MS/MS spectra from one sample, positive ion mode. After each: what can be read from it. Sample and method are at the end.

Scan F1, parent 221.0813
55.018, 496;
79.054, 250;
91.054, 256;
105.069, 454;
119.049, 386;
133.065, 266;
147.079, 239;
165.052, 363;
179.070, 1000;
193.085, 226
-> Main product ions: 179.070 C10H11O3+, 133.065 C9H9O+, 119.049 C8H7O+, 105.069 C8H9+, 91.054 C7H7+, 55.018 C3H3O+. Composition C12H13O4+; not identified further. (p = 0.99).
Candidates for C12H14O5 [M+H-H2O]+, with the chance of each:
3-carboxy-4-methyl-5-propylene-2-furanpropanoic acid, CC=Cc1oc(CCC(=O)O)c(C(=O)O)c1C: 30%
3,4-dimethyl-5-carboxyethyl-2-furanacrylic acid, Cc1c(C=CC(=O)O)oc(CCC(=O)O)c1C: 7%
not listed: 63%

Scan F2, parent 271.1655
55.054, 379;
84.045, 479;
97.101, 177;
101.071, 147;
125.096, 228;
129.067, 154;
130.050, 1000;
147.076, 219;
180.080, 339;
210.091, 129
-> Main product ions: 147.076 C5H11N2O3+, 130.050 C5H8NO3+, 125.096 C8H13O+, 97.101 C7H13+, 84.045 C4H6NO+, 55.054 C4H7+. Lipid FA 8:1 amide of glutamine (C13H22N2O4, [M+H]+), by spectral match. Double-bond position and branching are not determined. (N-acyl amide).

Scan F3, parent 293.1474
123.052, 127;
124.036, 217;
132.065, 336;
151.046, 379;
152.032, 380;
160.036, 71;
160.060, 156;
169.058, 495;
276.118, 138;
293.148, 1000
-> Fragment formulas: 169.058 C5H10N2NaO3+, 160.060 C6H10NO4+, 152.032 C5H7NNaO3+, 132.065 C5H10NO3+, 124.036 C4H7NNaO2+, 123.052 C4H8N2NaO+. Likely formula C13H22N2O4 ([M+Na]+, ion C13H22N2NaO4+). (p = 0.95).

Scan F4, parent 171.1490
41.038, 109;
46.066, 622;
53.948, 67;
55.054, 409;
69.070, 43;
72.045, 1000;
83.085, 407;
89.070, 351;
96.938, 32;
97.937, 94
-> Main product ions: 72.045 C3H6NO+, 46.066 C2H8N+. C9H18N2O, seen as [M+H]+; assigned to 3-Cyclohexyl-1,1-dimethylurea, CN(C)C(=O)NC1CCCCC1. Class: Organic carbonic acids and derivatives. (p = 0.91).
Candidates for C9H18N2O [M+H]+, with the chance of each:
3-Cyclohexyl-1,1-dimethylurea, CN(C)C(=O)NC1CCCCC1: 91%
not listed: 9%

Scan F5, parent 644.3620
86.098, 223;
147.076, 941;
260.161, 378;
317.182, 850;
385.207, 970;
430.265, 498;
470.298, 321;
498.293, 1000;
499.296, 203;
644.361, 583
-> Fragment formulas: 470.298 C22H40N5O6+, 317.182 C13H25N4O5+, 147.076 C5H11N2O3+. Likely formula C28H49N7O10 ([M+H]+, ion C28H50N7O10+). (p = 0.96).

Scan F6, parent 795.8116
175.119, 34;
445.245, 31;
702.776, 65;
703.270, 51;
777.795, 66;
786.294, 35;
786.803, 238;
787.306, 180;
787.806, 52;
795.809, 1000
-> No annotation.

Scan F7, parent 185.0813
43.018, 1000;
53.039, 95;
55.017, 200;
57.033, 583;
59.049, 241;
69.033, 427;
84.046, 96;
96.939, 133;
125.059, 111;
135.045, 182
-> Assigned ions: 69.033 C4H5O+, 57.033 C3H5O+, 43.018 C2H3O+. Composition C9H13O4+; not identified further. (p = 0.95).

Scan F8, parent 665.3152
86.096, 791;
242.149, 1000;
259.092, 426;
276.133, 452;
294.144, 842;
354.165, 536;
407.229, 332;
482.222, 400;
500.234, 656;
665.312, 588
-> Peaks explained: 294.144 C14H20N3O4+, 242.149 C11H20N3O3+. Likely formula C30H44N6O11 ([M+H]+, ion C30H45N6O11+). Class: Carboxylic acids and derivatives. (p = 0.98).
Candidates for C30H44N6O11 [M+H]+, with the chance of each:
CC(C)CC(NC(=O)C(CCC(=O)O)NC(=O)C(N)CCC(=O)O)C(=O)NC(CCC(N)=O)C(=O)NC(Cc1ccccc1)C(=O)O (in silico): 22%
not listed: 78%

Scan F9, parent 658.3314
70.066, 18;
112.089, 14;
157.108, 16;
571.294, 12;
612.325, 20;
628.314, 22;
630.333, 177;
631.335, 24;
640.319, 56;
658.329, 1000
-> Fragments: 640.319 C36H40F2N7O2+, 630.333 C35H42F2N7O2+, 612.325 C35H40F2N7O+, 157.108 C6H13N4O+, 70.066 C4H8N+. Formula only (level 4): C36H41F2N7O3, [M+H]+.

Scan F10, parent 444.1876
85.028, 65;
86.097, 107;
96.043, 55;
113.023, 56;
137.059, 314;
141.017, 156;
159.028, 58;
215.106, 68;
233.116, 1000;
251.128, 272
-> Peaks explained: 251.128 C14H19O4+, 233.116 C14H17O3+, 137.059 C8H9O2+. Likely formula C20H26O10 ([M+NH4]+, ion C20H30NO10+). (p = 0.96).
Candidates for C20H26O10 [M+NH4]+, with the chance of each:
delta-CEHC glucuronide, Cc1cc(OC2OC(C(=O)O)C(O)C(O)C2O)cc2c1OC(C)(CCC(=O)O)CC2: 19%
not listed: 81%

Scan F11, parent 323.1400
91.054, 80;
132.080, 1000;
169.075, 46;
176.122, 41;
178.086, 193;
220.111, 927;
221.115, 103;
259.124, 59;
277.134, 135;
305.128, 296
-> Fragments: 305.128 C19H17N2O2+, 277.134 C18H17N2O+, 220.111 C16H14N+, 178.086 C10H12NO2+, 132.080 C9H10N+, 91.054 C7H7+. Likely formula C19H18N2O3 ([M+H]+, ion C19H19N2O3+). (p = 0.88).
Candidates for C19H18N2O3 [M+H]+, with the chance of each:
O=C(CNC(Cc1ccccc1)C(=O)O)c1c[nH]c2ccccc12 (in silico): 19%
not listed: 81%

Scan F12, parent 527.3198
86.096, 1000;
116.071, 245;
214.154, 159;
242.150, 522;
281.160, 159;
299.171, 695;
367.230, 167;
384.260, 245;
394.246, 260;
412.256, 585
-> Assigned ions: 412.256 C19H34N5O5+, 384.260 C18H34N5O4+, 299.171 C13H23N4O4+, 242.150 C11H20N3O3+, 116.071 C5H10NO2+, 86.096 C5H12N+. Likely formula C24H42N6O7 ([M+H]+, ion C24H43N6O7+). Class: Polypeptides. (p = 0.97).

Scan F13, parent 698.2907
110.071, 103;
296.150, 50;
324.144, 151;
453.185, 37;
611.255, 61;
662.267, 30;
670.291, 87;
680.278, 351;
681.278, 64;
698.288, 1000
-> Assigned ions: 680.278 C31H38N9O9+, 670.291 C30H40N9O9+, 611.255 C28H35N8O8+, 110.071 C5H8N3+. Likely formula C31H39N9O10 ([M+H]+, ion C31H40N9O10+). Class: Carboxylic acids and derivatives. (p = 0.92).
Candidates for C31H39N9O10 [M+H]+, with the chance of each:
CC1NC(=O)C(CO)NC(=O)C(Cc2cnc[nH]2)NC(=O)C(Cc2c[nH]c3ccccc23)NC(=O)C(CCC(=O)O)NC(=O)C(CO)NC1=O (in silico): 5%
CC1NC(=O)C(CO)NC(=O)C(CCC(=O)O)NC(=O)C(Cc2c[nH]c3ccccc23)NC(=O)C(Cc2cnc[nH]2)NC(=O)C(CO)NC1=O (in silico): 5%
not listed: 90%

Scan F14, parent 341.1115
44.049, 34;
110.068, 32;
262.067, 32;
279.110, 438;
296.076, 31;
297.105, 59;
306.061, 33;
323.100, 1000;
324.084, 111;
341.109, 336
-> Composition C16H18N2NaO5+; not identified further. Another ion of the same compound would help confirm this. (p = 0.97).

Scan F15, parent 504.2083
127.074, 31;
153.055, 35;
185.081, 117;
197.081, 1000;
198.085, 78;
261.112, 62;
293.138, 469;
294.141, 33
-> Peaks explained: 293.138 C16H21O5+, 197.081 C10H13O4+. Likely formula C22H30O12 ([M+NH4]+, ion C22H34NO12+). (p = 0.98).

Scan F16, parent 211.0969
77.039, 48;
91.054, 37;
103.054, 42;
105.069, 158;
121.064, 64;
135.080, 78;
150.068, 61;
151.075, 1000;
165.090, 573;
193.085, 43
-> Peaks explained: 165.090 C10H13O2+, 151.075 C9H11O2+, 135.080 C9H11O+, 121.064 C8H9O+, 105.069 C8H9+, 77.039 C6H5+. Likely formula C11H14O4 ([M+H]+, ion C11H15O4+). Class: Phenylpropanoic acids. (p = 1.00).
Candidates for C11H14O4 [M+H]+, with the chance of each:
3-(3,5-dimethoxyphenyl)propanoic acid, COc1cc(CCC(=O)O)cc(OC)c1: 26%
COc1ccc(CCC(=O)O)cc1OC: 8%
not listed: 66%

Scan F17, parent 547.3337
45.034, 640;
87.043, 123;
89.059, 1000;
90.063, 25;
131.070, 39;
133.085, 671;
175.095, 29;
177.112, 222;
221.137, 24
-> Peaks explained: 133.085 C6H13O3+, 89.059 C4H9O2+, 45.034 C2H5O+. Composition C24H51O13+; not identified further. (p = 0.99).

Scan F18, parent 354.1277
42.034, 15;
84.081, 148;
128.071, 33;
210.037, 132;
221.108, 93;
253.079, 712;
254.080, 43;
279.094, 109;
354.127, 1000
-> Fragment formulas: 253.079 C15H13N2S+, 210.037 C13H8NS+, 84.081 C5H10N+. Likely formula C19H19N3O2S ([M+H]+, ion C19H20N3O2S+). Class: Benzothiazepines. (p = 0.99).
Candidates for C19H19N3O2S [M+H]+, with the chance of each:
O=C(O)CN1CCN(C2=Nc3ccccc3Sc3ccccc32)CC1 (in silico): 20%
not listed: 80%

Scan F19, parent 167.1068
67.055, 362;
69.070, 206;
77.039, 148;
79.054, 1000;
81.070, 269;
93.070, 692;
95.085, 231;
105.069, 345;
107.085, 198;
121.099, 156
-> Assigned ions: 105.069 C8H9+, 93.070 C7H9+, 79.054 C6H7+, 67.055 C5H7+. Likely formula C10H14O2 ([M+H]+, ion C10H15O2+). (p = 0.74).

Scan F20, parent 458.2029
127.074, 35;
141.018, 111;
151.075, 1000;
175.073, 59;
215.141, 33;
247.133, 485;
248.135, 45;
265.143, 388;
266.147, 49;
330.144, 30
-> Assigned ions: 247.133 C15H19O3+, 151.075 C9H11O2+. Likely formula C21H28O10 ([M+NH4]+, ion C21H32NO10+). Class: Organooxygen compounds. (p = 0.99).
Candidates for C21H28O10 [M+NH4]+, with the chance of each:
gamma-CEHC glucuronide, Cc1c(OC2OC(C(=O)O)C(O)C(O)C2O)cc2c(c1C)OC(C)(CCC(=O)O)CC2: 45%
not listed: 55%

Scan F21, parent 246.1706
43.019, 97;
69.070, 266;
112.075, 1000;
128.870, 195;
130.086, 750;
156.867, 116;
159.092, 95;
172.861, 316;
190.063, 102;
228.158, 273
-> Assigned ions: 228.158 C12H22NO3+, 130.086 C6H12NO2+, 112.075 C6H10NO+, 69.070 C5H9+. Composition C12H24NO4+; not identified further. (p = 0.97).

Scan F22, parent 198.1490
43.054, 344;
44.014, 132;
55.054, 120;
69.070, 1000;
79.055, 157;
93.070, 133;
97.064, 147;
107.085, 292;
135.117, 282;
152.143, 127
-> Fragment formulas: 135.117 C10H15+, 107.085 C8H11+, 97.064 C6H9O+, 79.055 C6H7+, 69.070 C5H9+, 43.054 C3H7+. Composition C11H20NO2+; not identified further. (p = 0.99).
Candidates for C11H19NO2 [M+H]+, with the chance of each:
azacyclododecane-2,12-dione, O=C1CCCCCCCCCC(=O)N1: 13%
not listed: 87%

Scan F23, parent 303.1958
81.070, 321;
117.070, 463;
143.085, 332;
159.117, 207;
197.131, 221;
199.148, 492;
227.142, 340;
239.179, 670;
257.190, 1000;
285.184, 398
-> Assigned ions: 257.190 C18H25O+, 239.179 C18H23+, 199.148 C15H19+. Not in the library, but it fragments like parthenolide (C=C1C(=O)OC2C1CCC(C)=CCCC1(C)OC21) offset by +54.0470 = +C4H6. Likely C19H26O3, observed as [M+H]+. The scaffold is a hypothesis.

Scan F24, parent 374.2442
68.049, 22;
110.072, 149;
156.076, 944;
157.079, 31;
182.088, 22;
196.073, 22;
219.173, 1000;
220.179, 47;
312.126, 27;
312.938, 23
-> Assigned ions: 219.173 C15H23O+, 156.076 C6H10N3O2+. Likely formula C21H31N3O3 ([M+H]+, ion C21H32N3O3+). Class: Carboxylic acids and derivatives. (p = 0.97).
Candidates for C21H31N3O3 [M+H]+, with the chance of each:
CC(C)(C)c1cc(CNC(Cc2cnc[nH]2)C(=O)O)cc(C(C)(C)C)c1O (in silico): 20%
not listed: 80%

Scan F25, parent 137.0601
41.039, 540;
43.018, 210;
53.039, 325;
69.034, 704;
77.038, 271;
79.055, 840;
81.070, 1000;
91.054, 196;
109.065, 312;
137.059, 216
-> Peaks explained: 81.070 C6H9+, 79.055 C6H7+, 69.034 C4H5O+. Composition C8H9O2+; not identified further. (p = 1.00).

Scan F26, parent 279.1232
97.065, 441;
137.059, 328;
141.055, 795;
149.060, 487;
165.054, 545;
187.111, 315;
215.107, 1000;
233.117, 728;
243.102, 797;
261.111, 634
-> Likely formula C15H18O5 ([M+H]+, ion C15H19O5+). (p = 0.91).
Candidates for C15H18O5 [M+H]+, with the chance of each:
Nigbeauvin D, CC=CC=CC1OC=C2C(=CC(=O)C(C)(O)C2O)C1O: 17%
not listed: 83%

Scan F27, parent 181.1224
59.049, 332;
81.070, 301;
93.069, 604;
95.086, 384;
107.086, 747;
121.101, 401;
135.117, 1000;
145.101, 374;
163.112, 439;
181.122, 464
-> The precursor loses H2O (water) to 163.112, CH2O2 (formic acid (or H2O + CO)) to 135.117, C3H6O2 (methyl acetate or propionic acid) to 107.086. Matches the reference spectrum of Dihydroactinidiolide. Formula C11H16O2, ion [M+H]+, structure CC1(C)CCCC2(C)OC(=O)C=C12. A positional isomer or stereoisomer could give the same spectrum.

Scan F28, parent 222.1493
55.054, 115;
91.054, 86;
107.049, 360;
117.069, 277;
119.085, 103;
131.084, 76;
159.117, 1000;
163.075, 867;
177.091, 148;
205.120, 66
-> Main product ions: 163.075 C10H11O2+, 159.117 C12H15+, 117.069 C9H9+, 107.049 C7H7O+. Composition C13H20NO2+; not identified further. Class: Phenylpropanoic acids. (p = 1.00).

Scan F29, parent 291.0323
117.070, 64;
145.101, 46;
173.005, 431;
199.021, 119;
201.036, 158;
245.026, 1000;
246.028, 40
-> Peaks explained: 245.026 C13H9O3S+, 201.036 C12H9OS+, 199.021 C12H7OS+. C14H11O5S+ fits the precursor and fragments; [M+H]+ of C14H10O5S. Structure not assigned.

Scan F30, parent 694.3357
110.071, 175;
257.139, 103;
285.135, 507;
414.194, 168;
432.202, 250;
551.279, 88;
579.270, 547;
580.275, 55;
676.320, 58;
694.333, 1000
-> Main product ions: 579.270 C33H35N6O4+, 285.135 C15H17N4O2+. Likely formula C38H43N7O6 ([M+H]+, ion C38H44N7O6+). Class: Polypeptides. (p = 0.99).

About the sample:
Sample origin: Homo sapiens
Mass spectrometer: 6545 Q-TOF LC/MS
Dose: 25 uL injection
Title: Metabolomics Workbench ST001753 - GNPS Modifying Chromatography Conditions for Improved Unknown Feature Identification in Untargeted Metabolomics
